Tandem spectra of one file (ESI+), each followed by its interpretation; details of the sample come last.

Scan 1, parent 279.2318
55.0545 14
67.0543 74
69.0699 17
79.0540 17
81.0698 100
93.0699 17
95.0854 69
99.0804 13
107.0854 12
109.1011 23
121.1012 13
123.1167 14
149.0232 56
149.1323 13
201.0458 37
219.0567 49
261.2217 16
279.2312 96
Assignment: The ion is C18H31O2+. Estimated probability 1.00. Retention 396 s.
Annotated peaks: m/z 55.0545 C4H7+; m/z 67.0543 C5H7+; m/z 69.0699 C5H9+; m/z 79.0540 C6H7+; m/z 81.0698 C6H9+; m/z 93.0699 C7H9+; m/z 95.0854 C7H11+; m/z 99.0804 C6H11O+; m/z 107.0854 C8H11+; m/z 109.1011 C8H13+; m/z 121.1012 C9H13+; m/z 123.1167 C9H15+; m/z 149.1323 C11H17+; m/z 261.2217 C18H29O+ (H2O lost); m/z 279.2312 precursor

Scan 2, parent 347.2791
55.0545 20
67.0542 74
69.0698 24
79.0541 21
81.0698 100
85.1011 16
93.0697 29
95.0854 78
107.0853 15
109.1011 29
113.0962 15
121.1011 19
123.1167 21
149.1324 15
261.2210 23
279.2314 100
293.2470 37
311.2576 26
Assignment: Likely formula C19H38O5 ([M+H]+, ion C19H39O5+). Estimated probability 0.99. Retention 397 s.
Annotated peaks: m/z 55.0545 C4H7+; m/z 67.0542 C5H7+; m/z 69.0698 C5H9+; m/z 79.0541 C6H7+; m/z 81.0698 C6H9+; m/z 85.1011 C6H13+; m/z 93.0697 C7H9+; m/z 95.0854 C7H11+; m/z 107.0853 C8H11+; m/z 109.1011 C8H13+; m/z 113.0962 C7H13O+; m/z 121.1011 C9H13+; m/z 123.1167 C9H15+; m/z 149.1324 C11H17+; m/z 261.2210 C18H29O+ (CH10O4 lost); m/z 279.2314 C18H31O2+ (CH8O3 lost); m/z 293.2470 C19H33O2+ (3 H2O lost); m/z 311.2576 C19H35O3+ (2 H2O lost)
Ranked candidates for C19H38O5 [M+H]+: methyl (9S,12S,13S)-9,12,13-trihydroxyoctadecanoate, CCCCCC(O)C(O)CCC(O)CCCCCCCC(=O)OC (30%); methyl 9,10,13-trihydroxyoctadecanoate, CCCCCC(O)CCC(O)C(O)CCCCCCCC(=O)OC (5%); methyl 9,10,12-trihydroxyoctadecanoate, CCCCCCC(O)CC(O)C(O)CCCCCCCC(=O)OC (3%); CCCCCC(O)C(O)CC(O)CCCCCCCCC(=O)OC (in silico) (3%); something else (59%)

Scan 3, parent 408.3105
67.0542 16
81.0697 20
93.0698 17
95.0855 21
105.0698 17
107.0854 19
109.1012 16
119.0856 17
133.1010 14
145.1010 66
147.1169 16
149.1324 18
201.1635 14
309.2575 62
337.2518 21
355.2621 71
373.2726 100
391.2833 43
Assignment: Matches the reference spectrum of 12-Ketolithocholic acid. Formula C24H38O4, ion [M+NH4]+, structure CC(CCC(=O)O)C1CCC2C3CCC4CC(O)CCC4(C)C3CC(=O)C12C. No standard was run, so an isomer is possible. Retention 397 s.
Annotated peaks: m/z 67.0542 C5H7+; m/z 81.0697 C6H9+; m/z 93.0698 C7H9+; m/z 95.0855 C7H11+; m/z 105.0698 C8H9+; m/z 107.0854 C8H11+; m/z 109.1012 C8H13+; m/z 119.0856 C9H11+; m/z 133.1010 C10H13+; m/z 145.1010 C11H13+; m/z 147.1169 C11H15+; m/z 149.1324 C11H17+; m/z 201.1635 C15H21+; m/z 309.2575 C23H33+ (CH9NO4 lost); m/z 337.2518 C24H33O+ (H9NO3 lost); m/z 355.2621 C24H35O2+ (2 H2O + NH3 lost); m/z 373.2726 C24H37O3+ (H2O + NH3 lost); m/z 391.2833 C24H39O4+ (NH3 lost)

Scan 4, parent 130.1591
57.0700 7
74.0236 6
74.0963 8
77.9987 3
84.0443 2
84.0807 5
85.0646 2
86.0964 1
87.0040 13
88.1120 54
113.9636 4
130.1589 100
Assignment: The ion is C8H20N+. Estimated probability 1.00. Retention 397 s.
Annotated peaks: m/z 57.0700 C4H9+ (C4H11N lost); m/z 74.0963 C4H12N+ (C4H8 lost); m/z 88.1120 C5H14N+ (C3H6 lost); m/z 130.1589 precursor

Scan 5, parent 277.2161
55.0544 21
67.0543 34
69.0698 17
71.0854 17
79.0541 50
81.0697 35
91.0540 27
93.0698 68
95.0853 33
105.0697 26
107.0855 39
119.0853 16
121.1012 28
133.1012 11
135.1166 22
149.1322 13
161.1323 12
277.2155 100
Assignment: The ion is C18H29O2+. Estimated probability 1.00. Retention 397 s.
Annotated peaks: m/z 55.0544 C4H7+; m/z 67.0543 C5H7+; m/z 69.0698 C5H9+; m/z 71.0854 C5H11+; m/z 79.0541 C6H7+; m/z 81.0697 C6H9+; m/z 91.0540 C7H7+; m/z 93.0698 C7H9+; m/z 95.0853 C7H11+; m/z 105.0697 C8H9+; m/z 107.0855 C8H11+; m/z 119.0853 C9H11+; m/z 121.1012 C9H13+; m/z 133.1012 C10H13+; m/z 135.1166 C10H15+; m/z 149.1322 C11H17+; m/z 161.1323 C12H17+; m/z 277.2155 precursor

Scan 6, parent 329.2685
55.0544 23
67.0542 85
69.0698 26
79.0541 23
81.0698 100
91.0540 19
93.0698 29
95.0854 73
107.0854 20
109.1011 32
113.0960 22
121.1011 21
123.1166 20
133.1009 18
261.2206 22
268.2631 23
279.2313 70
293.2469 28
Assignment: Likely formula C19H36O4 ([M+H]+, ion C19H37O4+). Estimated probability 0.84. Retention 397 s.
Annotated peaks: m/z 55.0544 C4H7+; m/z 67.0542 C5H7+; m/z 69.0698 C5H9+; m/z 79.0541 C6H7+; m/z 81.0698 C6H9+; m/z 91.0540 C7H7+; m/z 93.0698 C7H9+; m/z 95.0854 C7H11+; m/z 107.0854 C8H11+; m/z 109.1011 C8H13+; m/z 113.0960 C7H13O+; m/z 121.1011 C9H13+; m/z 123.1166 C9H15+; m/z 133.1009 C10H13+; m/z 261.2206 C18H29O+ (CH8O3 lost); m/z 279.2313 C18H31O2+ (CH6O2 lost); m/z 293.2469 C19H33O2+ (2 H2O lost)

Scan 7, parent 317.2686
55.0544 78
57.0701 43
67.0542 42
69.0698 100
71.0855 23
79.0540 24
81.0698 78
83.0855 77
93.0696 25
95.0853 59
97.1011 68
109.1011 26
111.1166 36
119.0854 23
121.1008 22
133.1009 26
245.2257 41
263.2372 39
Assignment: Level 3: C18H36O4 | [M+H]+ | 9,10-Dihydroxystearic acid or isomer | C(CCC)CCCCC(O)C(O)CCCCCCCC(=O)O In shorthand, FA 18:0;O2. Chain isomers are possible. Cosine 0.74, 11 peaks. Retention 398 s.
Annotated peaks: m/z 55.0544 C4H7+; m/z 57.0701 C4H9+; m/z 67.0542 C5H7+; m/z 69.0698 C5H9+; m/z 71.0855 C5H11+; m/z 81.0698 C6H9+; m/z 83.0855 C6H11+; m/z 95.0853 C7H11+; m/z 97.1011 C7H13+; m/z 109.1011 C8H13+; m/z 263.2372 C18H31O+ (3 H2O lost)

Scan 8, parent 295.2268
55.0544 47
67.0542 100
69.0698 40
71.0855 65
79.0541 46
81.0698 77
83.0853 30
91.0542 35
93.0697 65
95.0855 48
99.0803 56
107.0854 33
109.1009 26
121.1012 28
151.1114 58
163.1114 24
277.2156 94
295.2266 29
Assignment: The ion is C18H31O3+. Estimated probability 1.00. Retention 398 s.
Annotated peaks: m/z 55.0544 C4H7+; m/z 67.0542 C5H7+; m/z 69.0698 C5H9+; m/z 71.0855 C5H11+; m/z 79.0541 C6H7+; m/z 81.0698 C6H9+; m/z 83.0853 C6H11+; m/z 91.0542 C7H7+; m/z 93.0697 C7H9+; m/z 95.0855 C7H11+; m/z 99.0803 C6H11O+; m/z 107.0854 C8H11+; m/z 109.1009 C8H13+; m/z 121.1012 C9H13+; m/z 151.1114 C10H15O+; m/z 163.1114 C11H15O+; m/z 277.2156 C18H29O2+ (H2O lost); m/z 295.2266 precursor

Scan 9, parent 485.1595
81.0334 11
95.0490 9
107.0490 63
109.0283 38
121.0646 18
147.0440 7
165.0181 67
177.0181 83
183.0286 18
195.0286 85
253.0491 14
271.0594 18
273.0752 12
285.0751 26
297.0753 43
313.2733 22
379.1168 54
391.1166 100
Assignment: Likely formula C29H24O7 ([M+H]+, ion C29H25O7+). Estimated probability 0.99. Retention 398 s.
Annotated peaks: m/z 81.0334 C5H5O+; m/z 95.0490 C6H7O+; m/z 107.0490 C7H7O+; m/z 109.0283 C6H5O2+; m/z 121.0646 C8H9O+; m/z 147.0440 C9H7O2+; m/z 165.0181 C8H5O4+; m/z 177.0181 C9H5O4+; m/z 183.0286 C8H7O5+; m/z 195.0286 C9H7O5+; m/z 253.0491 C15H9O4+; m/z 271.0594 C15H11O5+; m/z 273.0752 C15H13O5+; m/z 285.0751 C16H13O5+; m/z 297.0753 C17H13O5+; m/z 379.1168 C22H19O6+; m/z 391.1166 C23H19O6+ (C6H6O lost)

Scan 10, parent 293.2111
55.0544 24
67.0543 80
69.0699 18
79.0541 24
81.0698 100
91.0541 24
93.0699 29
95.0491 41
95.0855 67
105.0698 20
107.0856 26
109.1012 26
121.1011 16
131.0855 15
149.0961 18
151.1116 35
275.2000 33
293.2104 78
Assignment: The ion is C18H29O3+. Likely class: Fatty Acyls. Possibly formed in the source. Estimated probability 1.00. Retention 398 s.
Annotated peaks: m/z 55.0544 C4H7+; m/z 67.0543 C5H7+; m/z 69.0699 C5H9+; m/z 79.0541 C6H7+; m/z 81.0698 C6H9+; m/z 91.0541 C7H7+; m/z 93.0699 C7H9+; m/z 95.0491 C6H7O+; m/z 95.0855 C7H11+; m/z 105.0698 C8H9+; m/z 107.0856 C8H11+; m/z 109.1012 C8H13+; m/z 121.1011 C9H13+; m/z 131.0855 C10H11+; m/z 149.0961 C10H13O+; m/z 151.1116 C10H15O+; m/z 275.2000 C18H27O2+ (H2O lost); m/z 293.2104 precursor

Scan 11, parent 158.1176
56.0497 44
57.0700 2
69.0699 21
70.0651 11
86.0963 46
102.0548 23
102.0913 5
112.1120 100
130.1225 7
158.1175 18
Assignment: Likely formula C8H15NO2 ([M+H]+, ion C8H16NO2+). Likely class: Carboxylic acids and derivatives. Estimated probability 0.87. Retention 399 s.
Annotated peaks: m/z 56.0497 C3H6N+; m/z 69.0699 C5H9+ (C3H7NO2 lost); m/z 70.0651 C4H8N+ (C4H8O2 lost); m/z 86.0963 C5H12N+ (C3H4O2 lost); m/z 102.0548 C4H8NO2+ (C4H8 lost); m/z 102.0913 C5H12NO+ (C3H4O lost); m/z 112.1120 C7H14N+ (CH2O2 lost); m/z 130.1225 C7H16NO+ (CO lost); m/z 158.1175 precursor
Ranked candidates for C8H15NO2 [M+H]+: 2-(ethenylamino)-4-methylpentanoic acid, C=CNC(CC(C)C)C(=O)O (13%); 2-methyl-4-(2-methylpropyl)-1,3-oxazolidin-5-one, CC(C)CC1NC(C)OC1=O (4%); something else (83%)

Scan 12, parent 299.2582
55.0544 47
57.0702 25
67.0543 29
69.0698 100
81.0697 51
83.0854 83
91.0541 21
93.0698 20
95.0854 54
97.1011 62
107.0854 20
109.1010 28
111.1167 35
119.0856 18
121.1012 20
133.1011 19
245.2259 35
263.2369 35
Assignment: The ion is C18H35O3+. Estimated probability 1.00. Retention 399 s.
Annotated peaks: m/z 55.0544 C4H7+; m/z 57.0702 C4H9+; m/z 67.0543 C5H7+; m/z 69.0698 C5H9+; m/z 81.0697 C6H9+; m/z 83.0854 C6H11+; m/z 91.0541 C7H7+; m/z 93.0698 C7H9+; m/z 95.0854 C7H11+; m/z 97.1011 C7H13+; m/z 107.0854 C8H11+; m/z 109.1010 C8H13+; m/z 111.1167 C8H15+; m/z 119.0856 C9H11+; m/z 121.1012 C9H13+; m/z 133.1011 C10H13+; m/z 245.2259 C18H29+ (3 H2O lost); m/z 263.2369 C18H31O+ (2 H2O lost)

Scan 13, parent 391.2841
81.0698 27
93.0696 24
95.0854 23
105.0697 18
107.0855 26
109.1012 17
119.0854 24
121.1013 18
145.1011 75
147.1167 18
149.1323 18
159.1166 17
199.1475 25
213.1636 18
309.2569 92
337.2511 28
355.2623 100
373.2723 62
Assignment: The ion is C24H39O4+. Likely class: Steroids and steroid derivatives. Estimated probability 1.00. Retention 399 s.
Annotated peaks: m/z 81.0698 C6H9+; m/z 93.0696 C7H9+; m/z 95.0854 C7H11+; m/z 105.0697 C8H9+; m/z 107.0855 C8H11+; m/z 109.1012 C8H13+; m/z 119.0854 C9H11+; m/z 121.1013 C9H13+; m/z 145.1011 C11H13+; m/z 147.1167 C11H15+; m/z 149.1323 C11H17+; m/z 159.1166 C12H15+; m/z 199.1475 C15H19+; m/z 213.1636 C16H21+; m/z 309.2569 C23H33+ (CH6O4 lost); m/z 337.2511 C24H33O+ (3 H2O lost); m/z 355.2623 C24H35O2+ (2 H2O lost); m/z 373.2723 C24H37O3+ (H2O lost)

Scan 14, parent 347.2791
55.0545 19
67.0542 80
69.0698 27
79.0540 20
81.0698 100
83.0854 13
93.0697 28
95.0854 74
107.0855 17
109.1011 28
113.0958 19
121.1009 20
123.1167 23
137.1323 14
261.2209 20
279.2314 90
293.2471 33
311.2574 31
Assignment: Likely formula C19H38O5 ([M+H]+, ion C19H39O5+). Estimated probability 0.99. Retention 401 s.
Annotated peaks: m/z 55.0545 C4H7+; m/z 67.0542 C5H7+; m/z 69.0698 C5H9+; m/z 79.0540 C6H7+; m/z 81.0698 C6H9+; m/z 83.0854 C6H11+; m/z 93.0697 C7H9+; m/z 95.0854 C7H11+; m/z 107.0855 C8H11+; m/z 109.1011 C8H13+; m/z 113.0958 C7H13O+; m/z 121.1009 C9H13+; m/z 123.1167 C9H15+; m/z 137.1323 C10H17+; m/z 261.2209 C18H29O+ (CH10O4 lost); m/z 279.2314 C18H31O2+ (CH8O3 lost); m/z 293.2471 C19H33O2+ (3 H2O lost); m/z 311.2574 C19H35O3+ (2 H2O lost)
Ranked candidates for C19H38O5 [M+H]+: methyl (9S,12S,13S)-9,12,13-trihydroxyoctadecanoate, CCCCCC(O)C(O)CCC(O)CCCCCCCC(=O)OC (30%); methyl 9,10,13-trihydroxyoctadecanoate, CCCCCC(O)CCC(O)C(O)CCCCCCCC(=O)OC (5%); methyl 9,10,12-trihydroxyoctadecanoate, CCCCCCC(O)CC(O)C(O)CCCCCCCC(=O)OC (3%); CCCCCC(O)C(O)CC(O)CCCCCCCCC(=O)OC (in silico) (3%); something else (59%)

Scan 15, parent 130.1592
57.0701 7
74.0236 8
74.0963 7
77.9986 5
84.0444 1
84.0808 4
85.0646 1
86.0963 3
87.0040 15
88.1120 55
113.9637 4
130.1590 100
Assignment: The ion is C8H20N+. Likely class: Organonitrogen compounds. Estimated probability 1.00. Retention 401 s.
Annotated peaks: m/z 57.0701 C4H9+ (C4H11N lost); m/z 74.0963 C4H12N+ (C4H8 lost); m/z 86.0963 C5H12N+ (C3H8 lost); m/z 88.1120 C5H14N+ (C3H6 lost); m/z 130.1590 precursor

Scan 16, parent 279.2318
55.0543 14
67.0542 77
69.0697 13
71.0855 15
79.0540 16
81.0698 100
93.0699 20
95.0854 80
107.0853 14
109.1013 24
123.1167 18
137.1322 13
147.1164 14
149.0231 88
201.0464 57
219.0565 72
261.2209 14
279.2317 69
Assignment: The ion is C18H31O2+. Estimated probability 0.99. Retention 401 s.
Annotated peaks: m/z 55.0543 C4H7+; m/z 67.0542 C5H7+; m/z 69.0697 C5H9+; m/z 71.0855 C5H11+; m/z 79.0540 C6H7+; m/z 81.0698 C6H9+; m/z 93.0699 C7H9+; m/z 95.0854 C7H11+; m/z 107.0853 C8H11+; m/z 109.1013 C8H13+; m/z 123.1167 C9H15+; m/z 137.1322 C10H17+; m/z 147.1164 C11H15+; m/z 261.2209 C18H29O+ (H2O lost); m/z 279.2317 precursor

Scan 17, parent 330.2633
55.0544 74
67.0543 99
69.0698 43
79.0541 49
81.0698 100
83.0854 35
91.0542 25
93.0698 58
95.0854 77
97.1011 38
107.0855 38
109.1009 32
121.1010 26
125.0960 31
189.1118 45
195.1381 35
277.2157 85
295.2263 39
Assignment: Likely formula C18H32O4 ([M+NH4]+, ion C18H36NO4+). Estimated probability 0.97. Retention 401 s.
Annotated peaks: m/z 55.0544 C4H7+; m/z 67.0543 C5H7+; m/z 69.0698 C5H9+; m/z 79.0541 C6H7+; m/z 81.0698 C6H9+; m/z 83.0854 C6H11+; m/z 91.0542 C7H7+; m/z 93.0698 C7H9+; m/z 95.0854 C7H11+; m/z 97.1011 C7H13+; m/z 107.0855 C8H11+; m/z 109.1009 C8H13+; m/z 121.1010 C9H13+; m/z 125.0960 C8H13O+; m/z 189.1118 C9H17O4+; m/z 277.2157 C18H29O2+ (2 H2O + NH3 lost); m/z 295.2263 C18H31O3+ (H2O + NH3 lost)

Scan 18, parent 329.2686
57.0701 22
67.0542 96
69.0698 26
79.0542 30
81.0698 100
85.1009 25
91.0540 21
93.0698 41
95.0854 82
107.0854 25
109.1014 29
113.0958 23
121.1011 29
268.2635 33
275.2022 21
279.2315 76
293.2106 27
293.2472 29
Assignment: Likely formula C19H36O4 ([M+H]+, ion C19H37O4+). Estimated probability 0.83. Retention 401 s.
Annotated peaks: m/z 57.0701 C4H9+; m/z 67.0542 C5H7+; m/z 69.0698 C5H9+; m/z 79.0542 C6H7+; m/z 81.0698 C6H9+; m/z 85.1009 C6H13+; m/z 91.0540 C7H7+; m/z 93.0698 C7H9+; m/z 95.0854 C7H11+; m/z 107.0854 C8H11+; m/z 109.1014 C8H13+; m/z 113.0958 C7H13O+; m/z 121.1011 C9H13+; m/z 279.2315 C18H31O2+ (CH6O2 lost); m/z 293.2472 C19H33O2+ (2 H2O lost)

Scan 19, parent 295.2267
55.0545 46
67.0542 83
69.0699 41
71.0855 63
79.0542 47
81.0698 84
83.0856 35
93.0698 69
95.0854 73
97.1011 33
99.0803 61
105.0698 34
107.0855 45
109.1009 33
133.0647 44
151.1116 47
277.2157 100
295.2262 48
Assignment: The ion is C18H31O3+. Estimated probability 1.00. Retention 402 s.
Annotated peaks: m/z 55.0545 C4H7+; m/z 67.0542 C5H7+; m/z 69.0699 C5H9+; m/z 71.0855 C5H11+; m/z 79.0542 C6H7+; m/z 81.0698 C6H9+; m/z 83.0856 C6H11+; m/z 93.0698 C7H9+; m/z 95.0854 C7H11+; m/z 97.1011 C7H13+; m/z 99.0803 C6H11O+; m/z 105.0698 C8H9+; m/z 107.0855 C8H11+; m/z 109.1009 C8H13+; m/z 133.0647 C9H9O+; m/z 151.1116 C10H15O+; m/z 277.2157 C18H29O2+ (H2O lost); m/z 295.2262 precursor

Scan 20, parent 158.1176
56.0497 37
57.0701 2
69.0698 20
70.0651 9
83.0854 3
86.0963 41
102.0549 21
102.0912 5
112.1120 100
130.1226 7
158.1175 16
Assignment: Likely formula C8H15NO2 ([M+H]+, ion C8H16NO2+). Likely class: Carboxylic acids and derivatives. Estimated probability 0.87. Retention 403 s.
Annotated peaks: m/z 56.0497 C3H6N+; m/z 69.0698 C5H9+ (C3H7NO2 lost); m/z 70.0651 C4H8N+ (C4H8O2 lost); m/z 86.0963 C5H12N+ (C3H4O2 lost); m/z 102.0549 C4H8NO2+ (C4H8 lost); m/z 102.0912 C5H12NO+ (C3H4O lost); m/z 112.1120 C7H14N+ (CH2O2 lost); m/z 130.1226 C7H16NO+ (CO lost); m/z 158.1175 precursor
Ranked candidates for C8H15NO2 [M+H]+: 2-(ethenylamino)-4-methylpentanoic acid, C=CNC(CC(C)C)C(=O)O (13%); 2-methyl-4-(2-methylpropyl)-1,3-oxazolidin-5-one, CC(C)CC1NC(C)OC1=O (4%); something else (83%)

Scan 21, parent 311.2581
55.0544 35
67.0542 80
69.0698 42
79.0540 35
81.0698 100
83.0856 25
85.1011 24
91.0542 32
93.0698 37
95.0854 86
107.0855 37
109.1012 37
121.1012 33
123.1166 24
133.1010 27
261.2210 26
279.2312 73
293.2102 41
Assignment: The ion is C19H35O3+. Likely class: Fatty Acyls. Estimated probability 1.00. Retention 403 s.
Annotated peaks: m/z 55.0544 C4H7+; m/z 67.0542 C5H7+; m/z 69.0698 C5H9+; m/z 79.0540 C6H7+; m/z 81.0698 C6H9+; m/z 83.0856 C6H11+; m/z 85.1011 C6H13+; m/z 91.0542 C7H7+; m/z 93.0698 C7H9+; m/z 95.0854 C7H11+; m/z 107.0855 C8H11+; m/z 109.1012 C8H13+; m/z 121.1012 C9H13+; m/z 123.1166 C9H15+; m/z 133.1010 C10H13+; m/z 261.2210 C18H29O+ (CH6O2 lost); m/z 279.2312 C18H31O2+ (CH4O lost)

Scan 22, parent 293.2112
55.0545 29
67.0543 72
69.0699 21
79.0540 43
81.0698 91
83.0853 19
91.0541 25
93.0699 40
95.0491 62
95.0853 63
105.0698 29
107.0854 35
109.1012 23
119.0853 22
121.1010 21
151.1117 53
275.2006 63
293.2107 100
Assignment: The ion is C18H29O3+. Likely class: Fatty Acyls. Possibly formed in the source. Estimated probability 1.00. Retention 403 s.
Annotated peaks: m/z 55.0545 C4H7+; m/z 67.0543 C5H7+; m/z 69.0699 C5H9+; m/z 79.0540 C6H7+; m/z 81.0698 C6H9+; m/z 83.0853 C6H11+; m/z 91.0541 C7H7+; m/z 93.0699 C7H9+; m/z 95.0491 C6H7O+; m/z 95.0853 C7H11+; m/z 105.0698 C8H9+; m/z 107.0854 C8H11+; m/z 109.1012 C8H13+; m/z 119.0853 C9H11+; m/z 121.1010 C9H13+; m/z 151.1117 C10H15O+; m/z 275.2006 C18H27O2+ (H2O lost); m/z 293.2107 precursor

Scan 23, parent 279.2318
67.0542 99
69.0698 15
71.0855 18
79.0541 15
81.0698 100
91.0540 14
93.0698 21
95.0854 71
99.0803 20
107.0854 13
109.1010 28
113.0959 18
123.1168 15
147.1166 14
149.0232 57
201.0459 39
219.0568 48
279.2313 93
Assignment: The ion is C18H31O2+. Estimated probability 1.00. Retention 404 s.
Annotated peaks: m/z 67.0542 C5H7+; m/z 69.0698 C5H9+; m/z 71.0855 C5H11+; m/z 79.0541 C6H7+; m/z 81.0698 C6H9+; m/z 91.0540 C7H7+; m/z 93.0698 C7H9+; m/z 95.0854 C7H11+; m/z 99.0803 C6H11O+; m/z 107.0854 C8H11+; m/z 109.1010 C8H13+; m/z 113.0959 C7H13O+; m/z 123.1168 C9H15+; m/z 147.1166 C11H15+; m/z 279.2313 precursor

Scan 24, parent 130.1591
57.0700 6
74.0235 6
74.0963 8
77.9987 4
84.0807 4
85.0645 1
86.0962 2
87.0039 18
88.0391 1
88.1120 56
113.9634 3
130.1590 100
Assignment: The ion is C8H20N+. Estimated probability 1.00. Retention 405 s.
Annotated peaks: m/z 57.0700 C4H9+ (C4H11N lost); m/z 74.0963 C4H12N+ (C4H8 lost); m/z 88.1120 C5H14N+ (C3H6 lost); m/z 130.1590 precursor

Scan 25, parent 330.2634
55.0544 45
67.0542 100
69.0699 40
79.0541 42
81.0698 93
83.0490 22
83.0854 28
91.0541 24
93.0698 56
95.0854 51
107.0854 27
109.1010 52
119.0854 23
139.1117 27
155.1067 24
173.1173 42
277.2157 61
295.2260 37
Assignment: The ion is C18H36NO4+. Estimated probability 1.00. Retention 405 s.
Annotated peaks: m/z 55.0544 C4H7+; m/z 67.0542 C5H7+; m/z 69.0699 C5H9+; m/z 79.0541 C6H7+; m/z 81.0698 C6H9+; m/z 83.0490 C5H7O+; m/z 83.0854 C6H11+; m/z 91.0541 C7H7+; m/z 93.0698 C7H9+; m/z 95.0854 C7H11+; m/z 107.0854 C8H11+; m/z 109.1010 C8H13+; m/z 119.0854 C9H11+; m/z 139.1117 C9H15O+; m/z 155.1067 C9H15O2+; m/z 173.1173 C9H17O3+; m/z 277.2157 C18H29O2+ (2 H2O + NH3 lost); m/z 295.2260 C18H31O3+ (H2O + NH3 lost)

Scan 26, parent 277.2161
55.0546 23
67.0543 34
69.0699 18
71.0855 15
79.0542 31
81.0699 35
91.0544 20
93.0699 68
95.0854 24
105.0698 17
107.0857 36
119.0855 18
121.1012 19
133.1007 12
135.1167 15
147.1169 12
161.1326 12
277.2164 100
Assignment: The ion is C18H29O2+. Estimated probability 1.00. Retention 406 s.
Annotated peaks: m/z 55.0546 C4H7+; m/z 67.0543 C5H7+; m/z 69.0699 C5H9+; m/z 71.0855 C5H11+; m/z 79.0542 C6H7+; m/z 81.0699 C6H9+; m/z 91.0544 C7H7+; m/z 93.0699 C7H9+; m/z 95.0854 C7H11+; m/z 105.0698 C8H9+; m/z 107.0857 C8H11+; m/z 119.0855 C9H11+; m/z 121.1012 C9H13+; m/z 133.1007 C10H13+; m/z 135.1167 C10H15+; m/z 147.1169 C11H15+; m/z 161.1326 C12H17+; m/z 277.2164 precursor

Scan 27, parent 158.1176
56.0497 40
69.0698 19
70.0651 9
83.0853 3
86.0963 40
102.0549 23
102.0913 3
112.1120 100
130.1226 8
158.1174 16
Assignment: Likely formula C8H15NO2 ([M+H]+, ion C8H16NO2+). Likely class: Carboxylic acids and derivatives. Estimated probability 0.87. Retention 406 s.
Annotated peaks: m/z 56.0497 C3H6N+; m/z 69.0698 C5H9+ (C3H7NO2 lost); m/z 70.0651 C4H8N+ (C4H8O2 lost); m/z 86.0963 C5H12N+ (C3H4O2 lost); m/z 102.0549 C4H8NO2+ (C4H8 lost); m/z 112.1120 C7H14N+ (CH2O2 lost); m/z 130.1226 C7H16NO+ (CO lost); m/z 158.1174 precursor
Ranked candidates for C8H15NO2 [M+H]+: 2-(ethenylamino)-4-methylpentanoic acid, C=CNC(CC(C)C)C(=O)O (13%); 2-methyl-4-(2-methylpropyl)-1,3-oxazolidin-5-one, CC(C)CC1NC(C)OC1=O (4%); something else (83%)

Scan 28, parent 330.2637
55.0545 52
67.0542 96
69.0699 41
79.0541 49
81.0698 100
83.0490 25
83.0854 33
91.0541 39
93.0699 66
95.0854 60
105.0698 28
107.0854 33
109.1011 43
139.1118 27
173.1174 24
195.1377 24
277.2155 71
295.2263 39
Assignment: Likely formula C18H32O4 ([M+NH4]+, ion C18H36NO4+). Estimated probability 0.99. Retention 408 s.
Annotated peaks: m/z 55.0545 C4H7+; m/z 67.0542 C5H7+; m/z 69.0699 C5H9+; m/z 79.0541 C6H7+; m/z 81.0698 C6H9+; m/z 83.0490 C5H7O+; m/z 83.0854 C6H11+; m/z 91.0541 C7H7+; m/z 93.0699 C7H9+; m/z 95.0854 C7H11+; m/z 105.0698 C8H9+; m/z 107.0854 C8H11+; m/z 109.1011 C8H13+; m/z 139.1118 C9H15O+; m/z 173.1174 C9H17O3+; m/z 277.2155 C18H29O2+ (2 H2O + NH3 lost); m/z 295.2263 C18H31O3+ (H2O + NH3 lost)

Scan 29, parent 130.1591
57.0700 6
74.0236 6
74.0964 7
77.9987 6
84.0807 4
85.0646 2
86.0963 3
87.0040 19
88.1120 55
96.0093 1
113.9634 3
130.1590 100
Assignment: The ion is C8H20N+. Estimated probability 1.00. Retention 408 s.
Annotated peaks: m/z 57.0700 C4H9+ (C4H11N lost); m/z 74.0964 C4H12N+ (C4H8 lost); m/z 86.0963 C5H12N+ (C3H8 lost); m/z 88.1120 C5H14N+ (C3H6 lost); m/z 130.1590 precursor

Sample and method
Organism or sample type: Mus musculus
MS platform: Q Exactive
Study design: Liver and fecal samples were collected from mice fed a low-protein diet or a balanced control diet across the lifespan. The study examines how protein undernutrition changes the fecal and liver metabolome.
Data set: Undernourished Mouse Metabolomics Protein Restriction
